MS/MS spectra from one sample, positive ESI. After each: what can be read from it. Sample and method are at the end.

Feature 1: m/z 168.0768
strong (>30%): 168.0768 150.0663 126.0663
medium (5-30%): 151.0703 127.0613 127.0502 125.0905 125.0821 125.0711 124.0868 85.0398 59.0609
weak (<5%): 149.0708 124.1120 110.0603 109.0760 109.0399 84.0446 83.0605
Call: Likely formula C7H9N3O2 ([M+H]+, ion C7H10N3O2+). Estimated probability 0.95. tR 5.8 min.
Candidates for C7H9N3O2 [M+H]+, with the chance of each: N-(6-methoxypyrimidin-4-yl)acetamide, COc1cc(NC(C)=O)ncn1: 0.06; CC(=O)c1c(N)nc(C)[nH]c1=O (in silico): 0.04; N-(2-methyl-6-oxo-1H-pyrimidin-4-yl)acetamide, CC(=O)Nc1cc(=O)[nH]c(C)n1 (in silico): 0.03; something else: 0.87
Fragment ions: 59.0609 C2H7N2+; 85.0398 C3H5N2O+ (C4H5NO lost); 124.0868 C6H10N3+ (CO2 lost); 125.0711 C6H9N2O+ (HNCO lost); 126.0663 C5H8N3O+ (C2H2O lost); 127.0502 C5H7N2O2+ (C2H3N lost); 150.0663 C7H8N3O+ (H2O lost); 168.0768 C7H10N3O2+ precursor

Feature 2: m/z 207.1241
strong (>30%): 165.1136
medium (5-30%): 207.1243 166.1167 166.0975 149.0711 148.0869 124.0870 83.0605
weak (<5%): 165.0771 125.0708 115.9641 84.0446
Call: The ion is C10H15N4O+. Estimated probability 0.95. tR 5.7 min.
Fragment ions: 83.0605 C4H7N2+; 124.0870 C6H10N3+ (C4H5NO lost); 148.0869 C8H10N3+ (C2H5NO lost); 149.0711 C8H9N2O+ (C2H6N2 lost); 165.1136 C8H13N4+ (C2H2O lost); 166.0975 C8H12N3O+ (C2H3N lost); 207.1243 C10H15N4O+ precursor

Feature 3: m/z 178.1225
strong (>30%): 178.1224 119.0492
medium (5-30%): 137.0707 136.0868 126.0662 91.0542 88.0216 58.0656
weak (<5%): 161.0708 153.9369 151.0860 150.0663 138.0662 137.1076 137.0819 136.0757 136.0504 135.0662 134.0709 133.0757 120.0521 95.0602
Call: Likely formula C11H15NO ([M+H]+, ion C11H16NO+). Estimated probability 0.97. tR 5.7 min.
Fragment ions: 58.0656 C3H8N+; 91.0542 C7H7+ (C4H9NO lost); 119.0492 C8H7O+ (C3H9N lost); 136.0757 C8H10NO+ (C3H6 lost); 178.1224 C11H16NO+ precursor

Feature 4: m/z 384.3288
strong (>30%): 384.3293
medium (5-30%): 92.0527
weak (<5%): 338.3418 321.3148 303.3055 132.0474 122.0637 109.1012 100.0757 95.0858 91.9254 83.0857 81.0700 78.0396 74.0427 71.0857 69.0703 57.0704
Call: Level 4: C23H45NOS | [M+H]+. tR 5.8 min.
Fragment ions: 57.0704 C4H9+; 69.0703 C5H9+; 71.0857 C5H11+; 81.0700 C6H9+; 83.0857 C6H11+; 92.0527 C3H10NS+; 95.0858 C7H11+; 100.0757 C5H10NO+; 109.1012 C8H13+; 122.0637 C4H12NOS+; 132.0474 C5H10NOS+; 303.3055 C22H39+ (CH7NOS lost); 321.3148 C22H41O+ (CH5NS lost); 338.3418 C22H44NO+ (CH2S lost); 384.3293 C23H46NOS+ precursor

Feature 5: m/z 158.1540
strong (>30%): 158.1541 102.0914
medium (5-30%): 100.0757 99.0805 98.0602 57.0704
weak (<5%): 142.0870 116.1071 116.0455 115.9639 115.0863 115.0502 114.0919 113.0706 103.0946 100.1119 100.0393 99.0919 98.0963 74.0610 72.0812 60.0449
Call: Likely formula C9H19NO ([M+H]+, ion C9H20NO+). Estimated probability 0.93. tR 5.8 min.
Fragment ions: 57.0704 C4H9+; 60.0449 C2H6NO+ (C7H14 lost); 72.0812 C4H10N+ (C5H10O lost); 99.0805 C6H11O+ (C3H9N lost); 100.0757 C5H10NO+ (C4H10 lost); 100.1119 C6H14N+ (C3H6O lost); 102.0914 C5H12NO+ (C4H8 lost); 114.0919 C6H12NO+ (C3H8 lost); 158.1541 C9H20NO+ precursor

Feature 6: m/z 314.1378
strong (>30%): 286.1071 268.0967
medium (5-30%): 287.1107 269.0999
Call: Best structure, with high confidence: Coumarin 314, CCOC(=O)c1cc2cc3c4c(c2oc1=O)CCCN4CCC3 (C18H19NO4, [M+H]+). Class: Coumarins and derivatives. Estimated probability 0.94. tR 5.8 min.
Candidates for C18H19NO4 [M+H]+, with the chance of each: Coumarin 314, CCOC(=O)c1cc2cc3c4c(c2oc1=O)CCCN4CCC3: 0.94; something else: 0.06
Fragment ions: 268.0967 C16H14NO3+ (C2H6O lost); 286.1071 C16H16NO4+ (C2H4 lost)

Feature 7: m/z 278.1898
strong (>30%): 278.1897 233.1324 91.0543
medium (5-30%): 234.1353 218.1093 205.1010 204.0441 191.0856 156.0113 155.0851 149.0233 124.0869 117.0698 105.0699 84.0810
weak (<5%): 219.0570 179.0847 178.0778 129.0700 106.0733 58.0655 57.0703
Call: The ion is C20H24N+. Class: Dibenzocycloheptenes. Estimated probability 1.00. tR 5.6 min.
Fragment ions: 57.0703 C4H9+; 58.0655 C3H8N+; 84.0810 C5H10N+; 91.0543 C7H7+; 105.0699 C8H9+; 117.0698 C9H9+; 129.0700 C10H9+; 155.0851 C12H11+; 179.0847 C14H11+ (C6H13N lost); 191.0856 C15H11+ (C5H13N lost); 205.1010 C16H13+ (C4H11N lost); 218.1093 C17H14+•; 233.1324 C18H17+ (C2H7N lost); 278.1897 C20H24N+ precursor

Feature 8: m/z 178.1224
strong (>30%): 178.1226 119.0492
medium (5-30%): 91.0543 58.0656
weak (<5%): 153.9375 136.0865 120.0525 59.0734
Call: The ion is C11H16NO+. Class: Benzene and substituted derivatives. Estimated probability 1.00. tR 5.5 min.
Candidates for C11H16NO [M]+, with the chance of each: (3-formylphenyl)methyl-trimethylazanium, C[N+](C)(C)Cc1cccc(C=O)c1: 0.34; (2-formylphenyl)methyl-trimethylazanium, C[N+](C)(C)Cc1ccccc1C=O: 0.27; trimethyl(phenacyl)azanium, C[N+](C)(C)CC(=O)c1ccccc1: 0.16; (4-formylphenyl)methyl-trimethylazanium, C[N+](C)(C)Cc1ccc(C=O)cc1: 0.04; something else: 0.19
Fragment ions: 58.0656 C3H8N+; 91.0543 C7H7+ (C4H9NO lost); 119.0492 C8H7O+ (C3H9N lost); 178.1226 C11H16NO+ precursor

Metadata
Acquired on: Q Exactive
Preparation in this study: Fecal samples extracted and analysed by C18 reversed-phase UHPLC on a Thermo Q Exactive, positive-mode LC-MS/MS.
Material: standard mix
Run type: standard
Dataset: ONR MouseStudy
